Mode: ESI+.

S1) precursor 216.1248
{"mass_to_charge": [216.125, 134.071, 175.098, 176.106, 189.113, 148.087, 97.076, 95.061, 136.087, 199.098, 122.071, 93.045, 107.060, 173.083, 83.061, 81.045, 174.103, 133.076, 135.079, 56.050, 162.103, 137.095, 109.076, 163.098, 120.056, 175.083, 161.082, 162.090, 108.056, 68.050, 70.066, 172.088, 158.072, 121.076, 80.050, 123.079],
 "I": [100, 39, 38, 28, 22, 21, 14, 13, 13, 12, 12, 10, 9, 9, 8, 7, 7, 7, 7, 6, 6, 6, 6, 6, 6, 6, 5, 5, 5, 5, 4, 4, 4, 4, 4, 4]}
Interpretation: The ion is C11H14N5+. Confidence 1.00. Eluted at 7.8 min.
Peak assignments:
- 216.125 C11H14N5+ precursor
- 199.098 C11H11N4+ loss of NH3
- 189.113 C10H13N4+ loss of HCN
- 175.098 C9H11N4+ loss of C2H3N
- 174.103 C10H12N3+ loss of CH2N2
- 173.083 C9H9N4+ loss of C2H5N
- 172.088 C10H10N3+ loss of CH4N2
- 163.098 C8H11N4+ loss of C3H3N
- 162.103 C9H12N3+ loss of C2H2N2
- 161.082 C8H9N4+ loss of C3H5N
- 158.072 C9H8N3+ loss of C2H6N2
- 148.087 C8H10N3+ loss of C3H4N2
- 136.087 C7H10N3+ loss of C4H4N2
- 134.071 C7H8N3+ loss of C4H6N2
- 133.076 C8H9N2+ loss of C3H5N3
- 122.071 C6H8N3+ loss of C5H6N2
- 121.076 C7H9N2+ loss of C4H5N3
- 120.056 C6H6N3+ loss of C5H8N2
- 109.076 C6H9N2+
- 108.056 C5H6N3+
- 107.060 C6H7N2+
- 97.076 C5H9N2+
- 95.061 C5H7N2+
- 93.045 C5H5N2+
- 83.061 C4H7N2+
- 81.045 C4H5N2+
- 80.050 C5H6N+
- 70.066 C4H8N+
- 68.050 C4H6N+
- 56.050 C3H6N+

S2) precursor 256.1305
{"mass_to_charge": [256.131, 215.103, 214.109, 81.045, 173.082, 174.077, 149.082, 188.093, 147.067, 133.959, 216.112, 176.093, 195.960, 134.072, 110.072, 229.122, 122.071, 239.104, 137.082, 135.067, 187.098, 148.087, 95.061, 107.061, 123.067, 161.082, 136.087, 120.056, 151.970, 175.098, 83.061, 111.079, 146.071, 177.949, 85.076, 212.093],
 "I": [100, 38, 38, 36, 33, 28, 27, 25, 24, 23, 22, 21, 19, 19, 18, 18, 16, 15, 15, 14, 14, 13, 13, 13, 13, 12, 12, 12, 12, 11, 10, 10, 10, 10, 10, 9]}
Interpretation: The ion is C12H14N7+. This ion alone may not settle the call. Confidence 0.97. Eluted at 7.8 min.
Peak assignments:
- 256.131 C12H14N7+ precursor
- 239.104 C12H11N6+ loss of NH3
- 215.103 C10H11N6+ loss of C2H3N
- 214.109 C11H12N5+ loss of CH2N2
- 212.093 C11H10N5+ loss of CH4N2
- 188.093 C9H10N5+ loss of C3H4N2
- 187.098 C10H11N4+ loss of C2H3N3
- 176.093 C8H10N5+ loss of C4H4N2
- 175.098 C9H11N4+ loss of C3H3N3
- 174.077 C8H8N5+ loss of C4H6N2
- 173.082 C9H9N4+ loss of C3H5N3
- 161.082 C8H9N4+ loss of C4H5N3
- 149.082 C7H9N4+
- 148.087 C8H10N3+
- 147.067 C7H7N4+
- 146.071 C8H8N3+
- 137.082 C6H9N4+
- 136.087 C7H10N3+
- 135.067 C6H7N4+
- 134.072 C7H8N3+
- 123.067 C5H7N4+
- 122.071 C6H8N3+
- 120.056 C6H6N3+
- 110.072 C5H8N3+
- 107.061 C6H7N2+
- 95.061 C5H7N2+
- 85.076 C4H9N2+
- 83.061 C4H7N2+
- 81.045 C4H5N2+

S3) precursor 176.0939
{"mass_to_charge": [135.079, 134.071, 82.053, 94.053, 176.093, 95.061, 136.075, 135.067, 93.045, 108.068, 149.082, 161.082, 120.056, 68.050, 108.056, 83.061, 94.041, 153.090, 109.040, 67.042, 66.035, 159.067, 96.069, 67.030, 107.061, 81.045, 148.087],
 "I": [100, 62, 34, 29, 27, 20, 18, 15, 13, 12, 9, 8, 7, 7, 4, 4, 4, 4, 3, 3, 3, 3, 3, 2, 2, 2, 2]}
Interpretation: The ion is C8H10N5+. Confidence 0.99. Eluted at 7.8 min.
Peak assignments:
- 176.093 C8H10N5+ precursor
- 149.082 C7H9N4+ loss of HCN
- 135.067 C6H7N4+ loss of C2H3N
- 134.071 C7H8N3+ loss of CH2N2
- 120.056 C6H6N3+ loss of C2H4N2
- 95.061 C5H7N2+ loss of C3H3N3
- 93.045 C5H5N2+ loss of C3H5N3
- 68.050 C4H6N+

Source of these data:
Instrument: LTQ Orbitrap
Study design: A library of pure natural compounds isolated from plants by a company, run as standards for MS/MS spectral reference. No biological comparison is designed.
Preparation in this study: Pure compounds analysed on an LTQ Orbitrap in positive ionisation mode.
This injection: run type: standard; material: pure plant-derived natural compound; method: LTQ Orbitrap, positive mode
Dataset: MSMS-Chooser-[PF021361-STds]
Keywords: Natural Products, Plant isolated compounds, Pure compounds
